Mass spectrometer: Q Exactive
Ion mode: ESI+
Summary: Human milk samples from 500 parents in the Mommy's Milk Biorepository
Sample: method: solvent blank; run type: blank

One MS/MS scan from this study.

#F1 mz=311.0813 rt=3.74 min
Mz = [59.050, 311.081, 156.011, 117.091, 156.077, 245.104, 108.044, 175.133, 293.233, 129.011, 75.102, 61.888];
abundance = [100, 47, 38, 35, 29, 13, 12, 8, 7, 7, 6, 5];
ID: C12H15N4O4S+; most likely C12H14N4O4S as [M+H]+. No structure assigned. Class: Benzene and substituted derivatives. Estimated probability 1.00.
Annotated peaks: 311.081 precursor | 245.104 C12H13N4O2+ (loss of H2O2S) | 156.077 C6H10N3O2+ | 156.011 C6H6NO2S+ | 129.011 C4H5N2OS+ | 108.044 C6H6NO+ | 59.050 C3H7O+
Chance of each structure for C12H14N4O4S [M+H]+: Sulfadimethoxine, COc1cc(NS(=O)(=O)c2ccc(N)cc2)nc(OC)n1 0.22 | sulphamoprine, COc1cc(OC)nc(NS(=O)(=O)c2ccc(N)cc2)n1 0.12 | Sulfadoxine, COc1ncnc(NS(=O)(=O)c2ccc(N)cc2)c1OC 0.07 | something else 0.59
